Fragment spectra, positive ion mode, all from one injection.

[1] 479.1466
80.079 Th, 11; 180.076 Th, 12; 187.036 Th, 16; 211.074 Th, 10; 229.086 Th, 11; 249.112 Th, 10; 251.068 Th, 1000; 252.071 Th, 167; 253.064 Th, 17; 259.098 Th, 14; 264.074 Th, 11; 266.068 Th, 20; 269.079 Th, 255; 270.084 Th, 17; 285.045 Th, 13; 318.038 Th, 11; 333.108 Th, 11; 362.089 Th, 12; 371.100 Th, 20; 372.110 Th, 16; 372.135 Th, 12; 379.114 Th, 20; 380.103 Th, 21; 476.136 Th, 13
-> Ion formula C28H24NaO6+; adduct and structure open. Class: Coumarins and derivatives. RT = 6.0 min.
Peaks:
  251.068 = C14H12NaO3+
  269.079 = C14H14NaO4+

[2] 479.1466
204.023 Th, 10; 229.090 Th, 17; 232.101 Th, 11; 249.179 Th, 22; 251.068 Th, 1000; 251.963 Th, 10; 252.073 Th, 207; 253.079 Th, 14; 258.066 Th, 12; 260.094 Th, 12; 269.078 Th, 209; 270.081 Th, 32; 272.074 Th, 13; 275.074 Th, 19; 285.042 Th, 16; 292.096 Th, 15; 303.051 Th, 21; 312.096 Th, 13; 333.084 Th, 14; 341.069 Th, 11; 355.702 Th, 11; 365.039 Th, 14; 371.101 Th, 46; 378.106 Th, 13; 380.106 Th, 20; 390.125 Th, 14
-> Ion formula C28H24NaO6+; adduct and structure open. Class: Coumarins and derivatives. RT = 6.0 min.
Peaks:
  251.068 = C14H12NaO3+
  269.078 = C14H14NaO4+

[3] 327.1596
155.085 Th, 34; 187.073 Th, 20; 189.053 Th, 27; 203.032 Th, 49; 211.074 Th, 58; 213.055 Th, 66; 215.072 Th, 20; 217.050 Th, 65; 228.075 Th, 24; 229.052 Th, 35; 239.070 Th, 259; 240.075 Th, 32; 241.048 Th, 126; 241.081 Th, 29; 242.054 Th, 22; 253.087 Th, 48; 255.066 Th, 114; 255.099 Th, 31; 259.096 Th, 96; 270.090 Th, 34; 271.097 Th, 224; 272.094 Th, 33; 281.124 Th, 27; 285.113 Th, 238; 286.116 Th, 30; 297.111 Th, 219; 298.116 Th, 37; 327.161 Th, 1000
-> C20H23O4+; most likely C20H22O4 as [M+H]+. No structure assigned. RT = 5.9 min.
Peaks:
  155.085 = C12H11+
  211.074 = C14H11O2+
  213.055 = C13H9O3+
  217.050 = C12H9O4+
  239.070 = C15H11O3+ (loss of C5H12O)
  253.087 = C16H13O3+ (loss of C4H10O)
  255.066 = C15H11O4+ (loss of C5H12)
  259.096 = C15H15O4+ (loss of C5H8)
  271.097 = C16H15O4+ (loss of C4H8)
  285.113 = C17H17O4+ (loss of C3H6)
  297.111 = C18H17O4+ (loss of C2H6)
  327.161 = precursor
Chance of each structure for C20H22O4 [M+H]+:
  Dentatin, C=CC(C)(C)c1c2c(c(OC)c3ccc(=O)oc13)C=CC(C)(C)O2 0.29
  C=CC(C)(C)c1c(OC)c2c(c3ccc(=O)oc13)OC(C)(C)C=C2 0.17
  not listed 0.54

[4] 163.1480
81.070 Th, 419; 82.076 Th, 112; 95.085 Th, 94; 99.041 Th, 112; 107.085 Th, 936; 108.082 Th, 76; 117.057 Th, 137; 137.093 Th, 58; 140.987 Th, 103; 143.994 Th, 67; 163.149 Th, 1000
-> Ion formula C12H19+; adduct and structure open. RT = 6.1 min.
Peaks:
  81.070 = C6H9+ (loss of C6H10)
  95.085 = C7H11+ (loss of C5H8)
  107.085 = C8H11+ (loss of C4H8)
  163.149 = precursor

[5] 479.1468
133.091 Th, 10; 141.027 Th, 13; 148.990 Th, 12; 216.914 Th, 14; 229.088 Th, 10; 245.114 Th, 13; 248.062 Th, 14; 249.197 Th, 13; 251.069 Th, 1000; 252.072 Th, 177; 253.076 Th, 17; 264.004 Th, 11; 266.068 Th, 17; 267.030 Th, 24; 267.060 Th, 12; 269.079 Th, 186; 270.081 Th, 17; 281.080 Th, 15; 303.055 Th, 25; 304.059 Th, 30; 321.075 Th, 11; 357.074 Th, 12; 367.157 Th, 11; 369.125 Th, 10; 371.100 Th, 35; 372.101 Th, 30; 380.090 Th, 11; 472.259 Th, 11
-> Ion formula C28H24NaO6+; adduct and structure open. Class: Coumarins and derivatives. RT = 6.0 min.
Peaks:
  251.069 = C14H12NaO3+
  269.079 = C14H14NaO4+

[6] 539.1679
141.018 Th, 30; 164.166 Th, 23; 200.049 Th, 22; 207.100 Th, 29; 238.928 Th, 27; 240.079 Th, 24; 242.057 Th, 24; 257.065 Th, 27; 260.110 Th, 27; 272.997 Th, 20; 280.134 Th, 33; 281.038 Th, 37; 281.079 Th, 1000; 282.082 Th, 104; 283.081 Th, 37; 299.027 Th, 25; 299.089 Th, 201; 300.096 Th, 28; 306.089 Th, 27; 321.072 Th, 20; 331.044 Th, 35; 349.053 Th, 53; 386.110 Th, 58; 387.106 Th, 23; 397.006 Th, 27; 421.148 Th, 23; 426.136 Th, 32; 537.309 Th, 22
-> Ion formula C30H28NaO8+; adduct and structure open. RT = 6.0 min.
Peaks:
  299.089 = C15H16NaO5+

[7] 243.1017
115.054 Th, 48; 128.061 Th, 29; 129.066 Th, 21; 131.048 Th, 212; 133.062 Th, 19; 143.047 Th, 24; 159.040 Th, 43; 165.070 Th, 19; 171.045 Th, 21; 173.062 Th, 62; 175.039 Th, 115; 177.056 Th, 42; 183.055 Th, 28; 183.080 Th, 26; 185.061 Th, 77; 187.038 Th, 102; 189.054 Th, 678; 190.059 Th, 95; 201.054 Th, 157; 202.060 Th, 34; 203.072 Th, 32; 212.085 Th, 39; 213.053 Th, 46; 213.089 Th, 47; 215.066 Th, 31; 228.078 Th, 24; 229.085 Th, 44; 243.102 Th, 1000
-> Ion formula C15H15O3+; adduct and structure open. Class: Coumarins and derivatives. RT = 6.0 min.
Peaks:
  115.054 = C9H7+
  131.048 = C9H7O+
  175.039 = C10H7O3+ (loss of C5H8)
  187.038 = C11H7O3+ (loss of C4H8)
  189.054 = C11H9O3+ (loss of C4H6)
  201.054 = C12H9O3+ (loss of C3H6)
  213.053 = C13H9O3+ (loss of C2H6)
  229.085 = C14H13O3+ (loss of CH2)
  243.102 = precursor

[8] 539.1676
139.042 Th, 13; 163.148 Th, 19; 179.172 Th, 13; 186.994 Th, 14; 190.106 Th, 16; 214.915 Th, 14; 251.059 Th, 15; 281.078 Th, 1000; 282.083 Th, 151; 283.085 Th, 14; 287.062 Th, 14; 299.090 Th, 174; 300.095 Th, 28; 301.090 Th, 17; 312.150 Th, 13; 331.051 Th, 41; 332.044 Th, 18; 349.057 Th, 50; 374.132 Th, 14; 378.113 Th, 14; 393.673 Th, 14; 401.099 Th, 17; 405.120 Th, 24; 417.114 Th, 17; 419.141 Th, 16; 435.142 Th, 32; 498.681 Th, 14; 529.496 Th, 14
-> Ion formula C30H28NaO8+; adduct and structure open. RT = 6.1 min.
Peaks:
  281.078 = C15H14NaO4+

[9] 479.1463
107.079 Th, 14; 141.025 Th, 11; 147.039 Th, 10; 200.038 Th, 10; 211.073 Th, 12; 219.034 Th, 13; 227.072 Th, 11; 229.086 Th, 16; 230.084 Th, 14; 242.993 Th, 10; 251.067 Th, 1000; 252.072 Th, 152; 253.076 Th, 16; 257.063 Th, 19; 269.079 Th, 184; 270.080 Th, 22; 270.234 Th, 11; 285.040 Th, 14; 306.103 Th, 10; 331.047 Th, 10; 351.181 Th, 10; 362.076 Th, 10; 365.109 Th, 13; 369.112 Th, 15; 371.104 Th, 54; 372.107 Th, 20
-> Ion formula C28H24NaO6+; adduct and structure open. Class: Coumarins and derivatives. RT = 6.0 min.
Peaks:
  251.067 = C14H12NaO3+
  269.079 = C14H14NaO4+
  371.104 = C25H16NaO2+

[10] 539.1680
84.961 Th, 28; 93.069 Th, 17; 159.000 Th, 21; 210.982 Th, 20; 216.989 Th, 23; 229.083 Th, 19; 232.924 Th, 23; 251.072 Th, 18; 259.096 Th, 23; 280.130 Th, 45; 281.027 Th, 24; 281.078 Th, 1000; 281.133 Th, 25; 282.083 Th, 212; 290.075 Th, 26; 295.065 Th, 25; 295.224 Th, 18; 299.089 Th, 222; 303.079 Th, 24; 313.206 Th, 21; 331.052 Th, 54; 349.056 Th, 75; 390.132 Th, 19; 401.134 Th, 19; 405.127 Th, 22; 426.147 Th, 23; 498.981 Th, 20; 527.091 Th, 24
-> Ion formula C30H28NaO8+; adduct and structure open. RT = 6.0 min.
Peaks:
  281.078 = C15H14NaO4+
  299.089 = C15H16NaO5+

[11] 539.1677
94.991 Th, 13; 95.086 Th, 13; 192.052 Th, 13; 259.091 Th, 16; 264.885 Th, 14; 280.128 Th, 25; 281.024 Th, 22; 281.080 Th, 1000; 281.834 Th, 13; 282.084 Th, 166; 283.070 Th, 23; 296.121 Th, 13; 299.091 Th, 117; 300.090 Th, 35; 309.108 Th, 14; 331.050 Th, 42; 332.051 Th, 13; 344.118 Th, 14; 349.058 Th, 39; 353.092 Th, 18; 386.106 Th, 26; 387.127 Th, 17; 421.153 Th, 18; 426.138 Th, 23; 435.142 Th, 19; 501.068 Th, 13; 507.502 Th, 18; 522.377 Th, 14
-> Ion formula C30H28NaO8+; adduct and structure open. RT = 6.0 min.
Peaks:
  281.080 = C17H13O4+
  299.091 = C17H15O5+

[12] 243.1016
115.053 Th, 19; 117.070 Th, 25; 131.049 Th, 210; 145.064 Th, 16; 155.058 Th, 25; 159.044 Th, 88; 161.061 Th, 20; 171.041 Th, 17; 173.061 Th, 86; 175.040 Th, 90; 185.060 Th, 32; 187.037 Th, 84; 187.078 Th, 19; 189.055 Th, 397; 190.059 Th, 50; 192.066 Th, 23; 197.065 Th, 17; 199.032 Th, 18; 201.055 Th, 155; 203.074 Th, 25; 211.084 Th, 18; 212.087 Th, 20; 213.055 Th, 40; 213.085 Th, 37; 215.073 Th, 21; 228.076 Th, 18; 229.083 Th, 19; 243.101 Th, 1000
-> Ion formula C15H15O3+; adduct and structure open. Class: Coumarins and derivatives. RT = 6.0 min.
Peaks:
  115.053 = C9H7+
  117.070 = C9H9+
  131.049 = C9H7O+
  145.064 = C10H9O+ (loss of C5H6O2)
  159.044 = C10H7O2+ (loss of C5H8O)
  185.060 = C12H9O2+ (loss of C3H6O)
  189.055 = C11H9O3+ (loss of C4H6)
  201.055 = C12H9O3+ (loss of C3H6)
  213.055 = C13H9O3+ (loss of C2H6)
  243.101 = precursor

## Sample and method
Acquired on: maXis 4G
Sample: run type: blank; method: maXis 4G LC-MS
Title: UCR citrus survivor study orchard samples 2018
